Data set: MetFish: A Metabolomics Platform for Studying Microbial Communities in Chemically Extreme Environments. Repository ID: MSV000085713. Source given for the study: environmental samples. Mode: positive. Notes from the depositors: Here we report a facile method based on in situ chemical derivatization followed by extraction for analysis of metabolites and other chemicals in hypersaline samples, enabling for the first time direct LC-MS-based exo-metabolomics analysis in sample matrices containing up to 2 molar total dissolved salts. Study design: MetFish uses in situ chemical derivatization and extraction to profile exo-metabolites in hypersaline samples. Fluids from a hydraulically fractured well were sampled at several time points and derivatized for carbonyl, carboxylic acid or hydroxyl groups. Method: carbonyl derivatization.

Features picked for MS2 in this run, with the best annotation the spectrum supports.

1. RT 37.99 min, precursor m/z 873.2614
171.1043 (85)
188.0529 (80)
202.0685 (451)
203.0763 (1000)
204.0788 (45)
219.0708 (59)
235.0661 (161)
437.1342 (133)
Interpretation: Unassigned.

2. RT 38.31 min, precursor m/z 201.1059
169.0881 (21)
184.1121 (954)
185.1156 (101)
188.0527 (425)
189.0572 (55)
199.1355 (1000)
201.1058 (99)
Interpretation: Unassigned.

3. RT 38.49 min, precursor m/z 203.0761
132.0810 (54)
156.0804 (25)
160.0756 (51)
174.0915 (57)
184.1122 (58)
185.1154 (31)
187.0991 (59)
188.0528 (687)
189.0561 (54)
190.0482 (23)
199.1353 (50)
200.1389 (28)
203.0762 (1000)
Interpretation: Not annotated.

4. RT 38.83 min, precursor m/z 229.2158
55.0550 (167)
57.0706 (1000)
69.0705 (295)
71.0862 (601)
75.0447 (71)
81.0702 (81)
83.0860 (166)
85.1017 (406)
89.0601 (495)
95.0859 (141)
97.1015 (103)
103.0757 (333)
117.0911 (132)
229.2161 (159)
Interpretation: Level 3: C14H28O2 | [M+H]+ | Myristic acid or isomer | CCCCCCCCCCCCCC(=O)O Shorthand FA 14:0. The isomer FA 14:0 fits about as well. Class: Lipids and lipid-like molecules > Fatty Acyls.
Peak assignments: 55.0550 = C4H7+ loss of C10H22O2 | 57.0706 = C4H9+ loss of C10H20O2 | 69.0705 = C5H9+ loss of C9H20O2 | 71.0862 = C5H11+ loss of C9H18O2 | 81.0702 = C6H9+ loss of C8H20O2 | 83.0860 = C6H11+ loss of C8H18O2 | 85.1017 = C6H13+ loss of C8H16O2 | 95.0859 = C7H11+ loss of C7H18O2 | 97.1015 = C7H13+ loss of C7H16O2 | 103.0757 = C5H11O2+ loss of C9H18 | 229.2161 = precursor

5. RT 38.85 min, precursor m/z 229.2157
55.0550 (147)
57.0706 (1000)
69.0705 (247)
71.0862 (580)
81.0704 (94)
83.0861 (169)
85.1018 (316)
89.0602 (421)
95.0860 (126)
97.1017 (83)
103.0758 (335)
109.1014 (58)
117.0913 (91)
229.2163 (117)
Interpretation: C14H28O2, [M+H]+: Myristic acid or an isomer (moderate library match). CCCCCCCCCCCCCC(=O)O Lipid shorthand: FA 14:0. Could also be FA 14:0. Class: Lipids and lipid-like molecules > Fatty Acyls.
Peak assignments: 55.0550 = C4H7+ loss of C10H22O2 | 57.0706 = C4H9+ loss of C10H20O2 | 69.0705 = C5H9+ loss of C9H20O2 | 71.0862 = C5H11+ loss of C9H18O2 | 81.0704 = C6H9+ loss of C8H20O2 | 83.0861 = C6H11+ loss of C8H18O2 | 85.1018 = C6H13+ loss of C8H16O2 | 95.0860 = C7H11+ loss of C7H18O2 | 97.1017 = C7H13+ loss of C7H16O2 | 103.0758 = C5H11O2+ loss of C9H18 | 229.2163 = precursor

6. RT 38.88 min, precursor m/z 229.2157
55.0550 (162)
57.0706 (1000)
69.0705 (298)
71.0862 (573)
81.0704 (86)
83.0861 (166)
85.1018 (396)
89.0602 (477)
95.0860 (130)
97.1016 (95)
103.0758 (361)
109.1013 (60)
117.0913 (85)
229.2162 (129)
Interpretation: Formula C14H28O2, ion [M+H]+. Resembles Myristic acid (CCCCCCCCCCCCCC(=O)O) but not peak for peak; possibly an isomer. Ambiguous: FA 14:0 fits too. Belongs to Lipids and lipid-like molecules > Fatty Acyls.
Peak assignments: 55.0550 = C4H7+ loss of C10H22O2 | 57.0706 = C4H9+ loss of C10H20O2 | 69.0705 = C5H9+ loss of C9H20O2 | 71.0862 = C5H11+ loss of C9H18O2 | 81.0704 = C6H9+ loss of C8H20O2 | 83.0861 = C6H11+ loss of C8H18O2 | 85.1018 = C6H13+ loss of C8H16O2 | 95.0860 = C7H11+ loss of C7H18O2 | 97.1016 = C7H13+ loss of C7H16O2 | 103.0758 = C5H11O2+ loss of C9H18 | 229.2162 = precursor

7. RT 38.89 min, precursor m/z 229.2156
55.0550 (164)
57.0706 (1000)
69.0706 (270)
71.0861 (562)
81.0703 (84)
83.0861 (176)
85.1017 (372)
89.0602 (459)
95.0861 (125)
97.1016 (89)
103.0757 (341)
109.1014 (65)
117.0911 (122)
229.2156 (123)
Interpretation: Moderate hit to Myristic acid, CCCCCCCCCCCCCC(=O)O; C14H28O2 as [M+H]+. The formula is firmer than the structure. Ambiguous: FA 14:0 fits too. Belongs to Lipids and lipid-like molecules > Fatty Acyls.
Peak assignments: 55.0550 = C4H7+ loss of C10H22O2 | 57.0706 = C4H9+ loss of C10H20O2 | 69.0706 = C5H9+ loss of C9H20O2 | 71.0861 = C5H11+ loss of C9H18O2 | 81.0703 = C6H9+ loss of C8H20O2 | 83.0861 = C6H11+ loss of C8H18O2 | 85.1017 = C6H13+ loss of C8H16O2 | 95.0861 = C7H11+ loss of C7H18O2 | 97.1016 = C7H13+ loss of C7H16O2 | 103.0757 = C5H11O2+ loss of C9H18 | 229.2156 = precursor

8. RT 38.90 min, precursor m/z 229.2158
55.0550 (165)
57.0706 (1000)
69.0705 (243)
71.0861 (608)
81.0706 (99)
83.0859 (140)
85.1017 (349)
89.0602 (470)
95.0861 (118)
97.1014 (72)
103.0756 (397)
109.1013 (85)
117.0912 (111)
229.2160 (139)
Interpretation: C14H28O2, [M+H]+: Myristic acid or an isomer (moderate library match). CCCCCCCCCCCCCC(=O)O Could also be FA 14:0. Belongs to Lipids and lipid-like molecules / Fatty Acyls.
Peak assignments: 55.0550 = C4H7+ loss of C10H22O2 | 57.0706 = C4H9+ loss of C10H20O2 | 69.0705 = C5H9+ loss of C9H20O2 | 71.0861 = C5H11+ loss of C9H18O2 | 81.0706 = C6H9+ loss of C8H20O2 | 83.0859 = C6H11+ loss of C8H18O2 | 85.1017 = C6H13+ loss of C8H16O2 | 95.0861 = C7H11+ loss of C7H18O2 | 97.1014 = C7H13+ loss of C7H16O2 | 103.0756 = C5H11O2+ loss of C9H18 | 229.2160 = precursor

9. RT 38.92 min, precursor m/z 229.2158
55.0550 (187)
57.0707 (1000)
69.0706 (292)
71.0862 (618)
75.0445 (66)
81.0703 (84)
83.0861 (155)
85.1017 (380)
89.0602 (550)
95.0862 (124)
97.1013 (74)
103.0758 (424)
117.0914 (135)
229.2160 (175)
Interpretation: C14H28O2, [M+H]+: Myristic acid or an isomer (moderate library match). CCCCCCCCCCCCCC(=O)O Ambiguous: FA 14:0 fits too. Belongs to Lipids and lipid-like molecules > Fatty Acyls.
Peak assignments: 55.0550 = C4H7+ loss of C10H22O2 | 57.0707 = C4H9+ loss of C10H20O2 | 69.0706 = C5H9+ loss of C9H20O2 | 71.0862 = C5H11+ loss of C9H18O2 | 81.0703 = C6H9+ loss of C8H20O2 | 83.0861 = C6H11+ loss of C8H18O2 | 85.1017 = C6H13+ loss of C8H16O2 | 95.0862 = C7H11+ loss of C7H18O2 | 97.1013 = C7H13+ loss of C7H16O2 | 103.0758 = C5H11O2+ loss of C9H18 | 229.2160 = precursor

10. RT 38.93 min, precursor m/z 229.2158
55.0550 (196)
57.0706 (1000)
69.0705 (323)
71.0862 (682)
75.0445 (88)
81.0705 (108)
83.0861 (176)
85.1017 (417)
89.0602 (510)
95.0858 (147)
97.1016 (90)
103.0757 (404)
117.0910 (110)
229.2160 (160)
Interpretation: Level 3: C14H28O2 | [M+H]+ | Myristic acid or isomer | CCCCCCCCCCCCCC(=O)O Lipid shorthand: FA 14:0. The isomer FA 14:0 fits about as well. (Lipids and lipid-like molecules / Fatty Acyls).
Peak assignments: 55.0550 = C4H7+ loss of C10H22O2 | 57.0706 = C4H9+ loss of C10H20O2 | 69.0705 = C5H9+ loss of C9H20O2 | 71.0862 = C5H11+ loss of C9H18O2 | 81.0705 = C6H9+ loss of C8H20O2 | 83.0861 = C6H11+ loss of C8H18O2 | 85.1017 = C6H13+ loss of C8H16O2 | 95.0858 = C7H11+ loss of C7H18O2 | 97.1016 = C7H13+ loss of C7H16O2 | 103.0757 = C5H11O2+ loss of C9H18 | 229.2160 = precursor

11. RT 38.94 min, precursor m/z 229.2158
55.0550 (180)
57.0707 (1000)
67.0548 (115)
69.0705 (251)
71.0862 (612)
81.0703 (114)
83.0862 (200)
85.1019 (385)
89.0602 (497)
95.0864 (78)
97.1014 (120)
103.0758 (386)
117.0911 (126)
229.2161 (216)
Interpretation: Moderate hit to Myristic acid, CCCCCCCCCCCCCC(=O)O; C14H28O2 as [M+H]+. The formula is firmer than the structure. Shorthand FA 14:0. Could also be FA 14:0. Compound class: Lipids and lipid-like molecules > Fatty Acyls.
Peak assignments: 55.0550 = C4H7+ loss of C10H22O2 | 57.0707 = C4H9+ loss of C10H20O2 | 69.0705 = C5H9+ loss of C9H20O2 | 71.0862 = C5H11+ loss of C9H18O2 | 81.0703 = C6H9+ loss of C8H20O2 | 83.0862 = C6H11+ loss of C8H18O2 | 85.1019 = C6H13+ loss of C8H16O2 | 95.0864 = C7H11+ loss of C7H18O2 | 97.1014 = C7H13+ loss of C7H16O2 | 103.0758 = C5H11O2+ loss of C9H18 | 229.2161 = precursor

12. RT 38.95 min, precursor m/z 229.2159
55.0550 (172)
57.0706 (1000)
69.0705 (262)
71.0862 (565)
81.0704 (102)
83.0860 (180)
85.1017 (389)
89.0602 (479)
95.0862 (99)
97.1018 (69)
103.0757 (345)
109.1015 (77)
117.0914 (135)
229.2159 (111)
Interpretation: Tentative: Myristic acid (C14H28O2, [M+H]+), CCCCCCCCCCCCCC(=O)O, or a close isomer. Lipid shorthand: FA 14:0. The spectrum does not separate it from FA 14:0. Class: Fatty Acyls.
Peak assignments: 55.0550 = C4H7+ loss of C10H22O2 | 57.0706 = C4H9+ loss of C10H20O2 | 69.0705 = C5H9+ loss of C9H20O2 | 71.0862 = C5H11+ loss of C9H18O2 | 81.0704 = C6H9+ loss of C8H20O2 | 83.0860 = C6H11+ loss of C8H18O2 | 85.1017 = C6H13+ loss of C8H16O2 | 95.0862 = C7H11+ loss of C7H18O2 | 97.1018 = C7H13+ loss of C7H16O2 | 103.0757 = C5H11O2+ loss of C9H18 | 229.2159 = precursor

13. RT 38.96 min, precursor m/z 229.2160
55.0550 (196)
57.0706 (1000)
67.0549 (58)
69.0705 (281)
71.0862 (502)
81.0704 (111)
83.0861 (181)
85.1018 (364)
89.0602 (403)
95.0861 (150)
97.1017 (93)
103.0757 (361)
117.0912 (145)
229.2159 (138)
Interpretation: C14H28O2, [M+H]+: Myristic acid or an isomer (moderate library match). CCCCCCCCCCCCCC(=O)O The isomer FA 14:0 fits about as well. Class: Lipids and lipid-like molecules > Fatty Acyls.
Peak assignments: 55.0550 = C4H7+ loss of C10H22O2 | 57.0706 = C4H9+ loss of C10H20O2 | 69.0705 = C5H9+ loss of C9H20O2 | 71.0862 = C5H11+ loss of C9H18O2 | 81.0704 = C6H9+ loss of C8H20O2 | 83.0861 = C6H11+ loss of C8H18O2 | 85.1018 = C6H13+ loss of C8H16O2 | 95.0861 = C7H11+ loss of C7H18O2 | 97.1017 = C7H13+ loss of C7H16O2 | 103.0757 = C5H11O2+ loss of C9H18 | 229.2159 = precursor

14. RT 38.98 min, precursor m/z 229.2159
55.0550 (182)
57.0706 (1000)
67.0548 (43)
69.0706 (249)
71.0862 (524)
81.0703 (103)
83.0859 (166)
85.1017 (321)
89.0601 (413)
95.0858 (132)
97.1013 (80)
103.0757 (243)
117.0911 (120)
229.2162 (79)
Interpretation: C14H28O2, [M+H]+: Myristic acid or an isomer (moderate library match). CCCCCCCCCCCCCC(=O)O Shorthand FA 14:0. Could also be FA 14:0. Compound class: Lipids and lipid-like molecules > Fatty Acyls.
Peak assignments: 55.0550 = C4H7+ loss of C10H22O2 | 57.0706 = C4H9+ loss of C10H20O2 | 69.0706 = C5H9+ loss of C9H20O2 | 71.0862 = C5H11+ loss of C9H18O2 | 81.0703 = C6H9+ loss of C8H20O2 | 83.0859 = C6H11+ loss of C8H18O2 | 85.1017 = C6H13+ loss of C8H16O2 | 95.0858 = C7H11+ loss of C7H18O2 | 97.1013 = C7H13+ loss of C7H16O2 | 103.0757 = C5H11O2+ loss of C9H18 | 229.2162 = precursor

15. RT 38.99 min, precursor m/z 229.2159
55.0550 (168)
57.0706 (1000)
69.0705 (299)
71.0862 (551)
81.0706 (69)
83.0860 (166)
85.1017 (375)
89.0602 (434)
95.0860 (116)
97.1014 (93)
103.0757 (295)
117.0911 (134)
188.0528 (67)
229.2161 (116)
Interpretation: Level 3: C14H28O2 | [M+H]+ | Myristic acid or isomer | CCCCCCCCCCCCCC(=O)O Shorthand FA 14:0. The isomer FA 14:0 fits about as well. Class: Fatty Acyls.
Peak assignments: 55.0550 = C4H7+ loss of C10H22O2 | 57.0706 = C4H9+ loss of C10H20O2 | 69.0705 = C5H9+ loss of C9H20O2 | 71.0862 = C5H11+ loss of C9H18O2 | 81.0706 = C6H9+ loss of C8H20O2 | 83.0860 = C6H11+ loss of C8H18O2 | 85.1017 = C6H13+ loss of C8H16O2 | 95.0860 = C7H11+ loss of C7H18O2 | 97.1014 = C7H13+ loss of C7H16O2 | 103.0757 = C5H11O2+ loss of C9H18 | 229.2161 = precursor

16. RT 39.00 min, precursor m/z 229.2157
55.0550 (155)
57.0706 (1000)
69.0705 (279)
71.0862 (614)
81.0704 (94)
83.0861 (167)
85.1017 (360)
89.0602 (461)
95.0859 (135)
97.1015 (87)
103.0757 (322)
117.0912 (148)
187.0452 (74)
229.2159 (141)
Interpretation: Formula C14H28O2, ion [M+H]+. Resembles Myristic acid (C(CCC)CCCCCCCCCC(=O)O) but not peak for peak; possibly an isomer. Could also be FA 14:0. (Fatty Acyls).
Peak assignments: 55.0550 = C4H7+ loss of C10H22O2 | 57.0706 = C4H9+ loss of C10H20O2 | 69.0705 = C5H9+ loss of C9H20O2 | 71.0862 = C5H11+ loss of C9H18O2 | 81.0704 = C6H9+ loss of C8H20O2 | 83.0861 = C6H11+ loss of C8H18O2 | 85.1017 = C6H13+ loss of C8H16O2 | 95.0859 = C7H11+ loss of C7H18O2 | 97.1015 = C7H13+ loss of C7H16O2 | 103.0757 = C5H11O2+ loss of C9H18 | 229.2159 = precursor

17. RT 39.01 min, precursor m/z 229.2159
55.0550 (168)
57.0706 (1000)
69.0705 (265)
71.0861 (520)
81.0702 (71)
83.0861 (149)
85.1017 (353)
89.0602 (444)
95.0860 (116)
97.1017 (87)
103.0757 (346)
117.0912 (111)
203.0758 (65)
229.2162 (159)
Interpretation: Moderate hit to Myristic acid, CCCCCCCCCCCCCC(=O)O; C14H28O2 as [M+H]+. The formula is firmer than the structure. In shorthand, FA 14:0. The spectrum does not separate it from FA 14:0. Belongs to Lipids and lipid-like molecules > Fatty Acyls.
Peak assignments: 55.0550 = C4H7+ loss of C10H22O2 | 57.0706 = C4H9+ loss of C10H20O2 | 69.0705 = C5H9+ loss of C9H20O2 | 71.0861 = C5H11+ loss of C9H18O2 | 81.0702 = C6H9+ loss of C8H20O2 | 83.0861 = C6H11+ loss of C8H18O2 | 85.1017 = C6H13+ loss of C8H16O2 | 95.0860 = C7H11+ loss of C7H18O2 | 97.1017 = C7H13+ loss of C7H16O2 | 103.0757 = C5H11O2+ loss of C9H18 | 229.2162 = precursor

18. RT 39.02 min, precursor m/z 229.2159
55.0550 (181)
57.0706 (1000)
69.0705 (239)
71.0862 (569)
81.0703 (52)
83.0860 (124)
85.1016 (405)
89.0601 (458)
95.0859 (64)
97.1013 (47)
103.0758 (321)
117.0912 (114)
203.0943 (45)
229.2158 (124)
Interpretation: Level 3: C14H28O2 | [M+H]+ | Myristic acid or isomer | C(CCCCCCCCCCC)CC(=O)O The isomer FA 14:0 fits about as well. Belongs to Lipids and lipid-like molecules > Fatty Acyls.
Peak assignments: 55.0550 = C4H7+ loss of C10H22O2 | 57.0706 = C4H9+ loss of C10H20O2 | 69.0705 = C5H9+ loss of C9H20O2 | 71.0862 = C5H11+ loss of C9H18O2 | 81.0703 = C6H9+ loss of C8H20O2 | 83.0860 = C6H11+ loss of C8H18O2 | 85.1016 = C6H13+ loss of C8H16O2 | 95.0859 = C7H11+ loss of C7H18O2 | 97.1013 = C7H13+ loss of C7H16O2 | 103.0758 = C5H11O2+ loss of C9H18 | 229.2158 = precursor

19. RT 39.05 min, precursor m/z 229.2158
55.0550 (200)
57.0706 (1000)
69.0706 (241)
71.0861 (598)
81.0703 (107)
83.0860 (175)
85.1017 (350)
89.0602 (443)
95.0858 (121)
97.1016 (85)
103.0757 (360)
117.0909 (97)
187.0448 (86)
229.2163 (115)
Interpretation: Tentative: Myristic acid (C14H28O2, [M+H]+), O=C(O)CCCCCCCCCCCCC, or a close isomer. The spectrum does not separate it from FA 14:0. Compound class: Lipids and lipid-like molecules > Fatty Acyls.
Peak assignments: 55.0550 = C4H7+ loss of C10H22O2 | 57.0706 = C4H9+ loss of C10H20O2 | 69.0706 = C5H9+ loss of C9H20O2 | 71.0861 = C5H11+ loss of C9H18O2 | 81.0703 = C6H9+ loss of C8H20O2 | 83.0860 = C6H11+ loss of C8H18O2 | 85.1017 = C6H13+ loss of C8H16O2 | 95.0858 = C7H11+ loss of C7H18O2 | 97.1016 = C7H13+ loss of C7H16O2 | 103.0757 = C5H11O2+ loss of C9H18 | 229.2163 = precursor

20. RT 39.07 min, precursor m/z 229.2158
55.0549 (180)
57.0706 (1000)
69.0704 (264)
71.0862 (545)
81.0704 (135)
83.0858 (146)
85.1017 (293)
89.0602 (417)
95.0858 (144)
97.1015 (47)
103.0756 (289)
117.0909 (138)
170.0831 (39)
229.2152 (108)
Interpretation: C14H28O2, [M+H]+: Myristic acid or an isomer (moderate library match). C(CCCC)CCCCCCCCC(=O)O Ambiguous: FA 14:0 fits too. (Lipids and lipid-like molecules / Fatty Acyls).
Peak assignments: 55.0549 = C4H7+ loss of C10H22O2 | 57.0706 = C4H9+ loss of C10H20O2 | 69.0704 = C5H9+ loss of C9H20O2 | 71.0862 = C5H11+ loss of C9H18O2 | 81.0704 = C6H9+ loss of C8H20O2 | 83.0858 = C6H11+ loss of C8H18O2 | 85.1017 = C6H13+ loss of C8H16O2 | 95.0858 = C7H11+ loss of C7H18O2 | 97.1015 = C7H13+ loss of C7H16O2 | 103.0756 = C5H11O2+ loss of C9H18 | 229.2152 = precursor

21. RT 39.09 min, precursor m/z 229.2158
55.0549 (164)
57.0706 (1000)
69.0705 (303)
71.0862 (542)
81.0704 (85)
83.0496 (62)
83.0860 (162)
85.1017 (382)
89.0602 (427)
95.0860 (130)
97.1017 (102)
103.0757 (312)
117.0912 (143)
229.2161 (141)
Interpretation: Formula C14H28O2, ion [M+H]+. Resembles Myristic acid (CCCCCCCCCCCCCC(=O)O) but not peak for peak; possibly an isomer. The spectrum does not separate it from FA 14:0. Belongs to Fatty Acyls.
Peak assignments: 55.0549 = C4H7+ loss of C10H22O2 | 57.0706 = C4H9+ loss of C10H20O2 | 69.0705 = C5H9+ loss of C9H20O2 | 71.0862 = C5H11+ loss of C9H18O2 | 81.0704 = C6H9+ loss of C8H20O2 | 83.0860 = C6H11+ loss of C8H18O2 | 85.1017 = C6H13+ loss of C8H16O2 | 95.0860 = C7H11+ loss of C7H18O2 | 97.1017 = C7H13+ loss of C7H16O2 | 103.0757 = C5H11O2+ loss of C9H18 | 229.2161 = precursor

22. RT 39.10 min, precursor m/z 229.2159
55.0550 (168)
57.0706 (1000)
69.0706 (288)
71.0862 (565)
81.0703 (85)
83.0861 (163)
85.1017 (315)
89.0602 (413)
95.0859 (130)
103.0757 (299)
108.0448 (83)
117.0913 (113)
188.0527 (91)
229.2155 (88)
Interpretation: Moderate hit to Myristic acid, CCCCCCCCCCCCCC(=O)O; C14H28O2 as [M+H]+. The formula is firmer than the structure. Alternative with the same formula: FA 14:0. Class: Lipids and lipid-like molecules / Fatty Acyls.
Peak assignments: 55.0550 = C4H7+ loss of C10H22O2 | 57.0706 = C4H9+ loss of C10H20O2 | 69.0706 = C5H9+ loss of C9H20O2 | 71.0862 = C5H11+ loss of C9H18O2 | 81.0703 = C6H9+ loss of C8H20O2 | 83.0861 = C6H11+ loss of C8H18O2 | 85.1017 = C6H13+ loss of C8H16O2 | 95.0859 = C7H11+ loss of C7H18O2 | 103.0757 = C5H11O2+ loss of C9H18 | 229.2155 = precursor

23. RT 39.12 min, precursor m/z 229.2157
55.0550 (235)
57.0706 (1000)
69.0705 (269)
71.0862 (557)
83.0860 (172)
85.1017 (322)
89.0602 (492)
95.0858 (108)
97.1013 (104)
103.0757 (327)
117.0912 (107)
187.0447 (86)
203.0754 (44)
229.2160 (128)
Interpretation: Level 3: C14H28O2 | [M+H]+ | Myristic acid or isomer | CCCCCCCCCCCCCC(=O)O The isomer FA 14:0 fits about as well. Belongs to Fatty Acyls.
Peak assignments: 55.0550 = C4H7+ loss of C10H22O2 | 57.0706 = C4H9+ loss of C10H20O2 | 69.0705 = C5H9+ loss of C9H20O2 | 71.0862 = C5H11+ loss of C9H18O2 | 83.0860 = C6H11+ loss of C8H18O2 | 85.1017 = C6H13+ loss of C8H16O2 | 95.0858 = C7H11+ loss of C7H18O2 | 97.1013 = C7H13+ loss of C7H16O2 | 103.0757 = C5H11O2+ loss of C9H18 | 229.2160 = precursor

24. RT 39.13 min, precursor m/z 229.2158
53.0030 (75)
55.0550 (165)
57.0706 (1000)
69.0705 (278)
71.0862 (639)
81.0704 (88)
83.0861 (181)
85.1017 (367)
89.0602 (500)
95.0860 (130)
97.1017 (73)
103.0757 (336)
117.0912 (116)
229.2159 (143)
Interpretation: [M+H]+ of C14H28O2. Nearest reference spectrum Myristic acid, CCCCCCCCCCCCCC(=O)O; the fit is partial, so an isomer is as likely. Lipid shorthand: FA 14:0. The isomer FA 14:0 fits about as well. Compound class: Lipids and lipid-like molecules / Fatty Acyls.
Peak assignments: 55.0550 = C4H7+ loss of C10H22O2 | 57.0706 = C4H9+ loss of C10H20O2 | 69.0705 = C5H9+ loss of C9H20O2 | 71.0862 = C5H11+ loss of C9H18O2 | 81.0704 = C6H9+ loss of C8H20O2 | 83.0861 = C6H11+ loss of C8H18O2 | 85.1017 = C6H13+ loss of C8H16O2 | 95.0860 = C7H11+ loss of C7H18O2 | 97.1017 = C7H13+ loss of C7H16O2 | 103.0757 = C5H11O2+ loss of C9H18 | 229.2159 = precursor

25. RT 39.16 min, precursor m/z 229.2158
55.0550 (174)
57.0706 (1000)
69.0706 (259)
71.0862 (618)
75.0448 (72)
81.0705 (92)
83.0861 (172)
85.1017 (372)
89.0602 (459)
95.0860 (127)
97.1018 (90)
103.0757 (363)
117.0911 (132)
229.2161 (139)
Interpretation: C14H28O2, [M+H]+: Myristic acid or an isomer (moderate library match). CCCCCCCCCCCCCC(=O)O The isomer FA 14:0 fits about as well. Compound class: Lipids and lipid-like molecules > Fatty Acyls.
Peak assignments: 55.0550 = C4H7+ loss of C10H22O2 | 57.0706 = C4H9+ loss of C10H20O2 | 69.0706 = C5H9+ loss of C9H20O2 | 71.0862 = C5H11+ loss of C9H18O2 | 81.0705 = C6H9+ loss of C8H20O2 | 83.0861 = C6H11+ loss of C8H18O2 | 85.1017 = C6H13+ loss of C8H16O2 | 95.0860 = C7H11+ loss of C7H18O2 | 97.1018 = C7H13+ loss of C7H16O2 | 103.0757 = C5H11O2+ loss of C9H18 | 229.2161 = precursor

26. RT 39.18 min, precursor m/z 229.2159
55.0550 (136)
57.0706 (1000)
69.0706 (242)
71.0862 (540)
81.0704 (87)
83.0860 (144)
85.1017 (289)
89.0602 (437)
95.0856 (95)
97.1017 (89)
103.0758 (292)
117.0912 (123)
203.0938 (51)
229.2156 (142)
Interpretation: Level 3: C14H28O2 | [M+H]+ | Myristic acid or isomer | CCCCCCCCCCCCCC(=O)O In shorthand, FA 14:0. Ambiguous: FA 14:0 fits too. (Fatty Acyls).
Peak assignments: 55.0550 = C4H7+ loss of C10H22O2 | 57.0706 = C4H9+ loss of C10H20O2 | 69.0706 = C5H9+ loss of C9H20O2 | 71.0862 = C5H11+ loss of C9H18O2 | 81.0704 = C6H9+ loss of C8H20O2 | 83.0860 = C6H11+ loss of C8H18O2 | 85.1017 = C6H13+ loss of C8H16O2 | 95.0856 = C7H11+ loss of C7H18O2 | 97.1017 = C7H13+ loss of C7H16O2 | 103.0758 = C5H11O2+ loss of C9H18 | 229.2156 = precursor

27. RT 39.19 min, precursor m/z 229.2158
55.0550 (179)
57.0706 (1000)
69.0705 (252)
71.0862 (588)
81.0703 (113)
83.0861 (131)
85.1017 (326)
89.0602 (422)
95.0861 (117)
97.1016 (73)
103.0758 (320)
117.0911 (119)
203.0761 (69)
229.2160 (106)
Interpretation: C14H28O2, [M+H]+: Myristic acid or an isomer (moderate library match). C(CCCCC)CCCCCCCC(=O)O The spectrum does not separate it from FA 14:0. Belongs to Lipids and lipid-like molecules / Fatty Acyls.
Peak assignments: 55.0550 = C4H7+ loss of C10H22O2 | 57.0706 = C4H9+ loss of C10H20O2 | 69.0705 = C5H9+ loss of C9H20O2 | 71.0862 = C5H11+ loss of C9H18O2 | 81.0703 = C6H9+ loss of C8H20O2 | 83.0861 = C6H11+ loss of C8H18O2 | 85.1017 = C6H13+ loss of C8H16O2 | 95.0861 = C7H11+ loss of C7H18O2 | 97.1016 = C7H13+ loss of C7H16O2 | 103.0758 = C5H11O2+ loss of C9H18 | 229.2160 = precursor

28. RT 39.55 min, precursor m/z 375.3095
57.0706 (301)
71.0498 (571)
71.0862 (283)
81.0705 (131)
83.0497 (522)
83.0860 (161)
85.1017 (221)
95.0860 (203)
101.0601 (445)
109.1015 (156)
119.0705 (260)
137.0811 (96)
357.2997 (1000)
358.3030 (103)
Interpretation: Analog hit: MG 18:0 | [M+H]+ | delta +15.9949 | +O. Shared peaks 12, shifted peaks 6. Likely C21H42O5, observed as [M+H]+. The scaffold is a hypothesis.
Peak assignments: 57.0706 = C4H9+ | 71.0498 = C4H7O+ | 71.0862 = C5H11+ | 81.0705 = C6H9+ | 83.0497 = C5H7O+ | 83.0860 = C6H11+ | 85.1017 = C6H13+ | 95.0860 = C7H11+ | 101.0601 = C5H9O2+ | 109.1015 = C8H13+ | 119.0705 = C5H11O3+ | 357.2997 = C21H41O4+ loss of H2O

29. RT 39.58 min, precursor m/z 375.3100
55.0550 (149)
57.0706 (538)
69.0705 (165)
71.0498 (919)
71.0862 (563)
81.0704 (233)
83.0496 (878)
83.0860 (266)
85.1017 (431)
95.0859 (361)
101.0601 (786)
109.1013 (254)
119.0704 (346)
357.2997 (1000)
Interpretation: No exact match. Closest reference: MG 16:0 ([M+H]+ 331.2843), shifted by +44.0262 (+C2H4O). 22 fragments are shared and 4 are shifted. Ion C21H43O5+, neutral C21H42O5. The scaffold is a hypothesis.
Peak assignments: 55.0550 = C4H7+ | 57.0706 = C4H9+ | 69.0705 = C5H9+ | 71.0862 = C5H11+ | 81.0704 = C6H9+ | 83.0860 = C6H11+ | 85.1017 = C6H13+ | 95.0859 = C7H11+ | 101.0601 = C5H9O2+ | 109.1013 = C8H13+ | 119.0704 = C5H11O3+ | 357.2997 = C21H41O4+ loss of H2O

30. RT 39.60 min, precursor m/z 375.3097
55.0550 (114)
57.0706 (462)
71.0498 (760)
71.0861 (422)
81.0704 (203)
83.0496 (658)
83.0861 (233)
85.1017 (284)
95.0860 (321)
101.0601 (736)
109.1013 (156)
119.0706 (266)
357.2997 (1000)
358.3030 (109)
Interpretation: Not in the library, but it fragments like MG 18:0 offset by +15.9949 = +O. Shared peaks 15, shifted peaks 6. That gives C21H42O5 ([M+H]+). The link is tentative.
Peak assignments: 55.0550 = C4H7+ | 57.0706 = C4H9+ | 71.0498 = C4H7O+ | 71.0861 = C5H11+ | 81.0704 = C6H9+ | 83.0496 = C5H7O+ | 83.0861 = C6H11+ | 85.1017 = C6H13+ | 95.0860 = C7H11+ | 101.0601 = C5H9O2+ | 109.1013 = C8H13+ | 119.0706 = C5H11O3+ | 357.2997 = C21H41O4+ loss of H2O
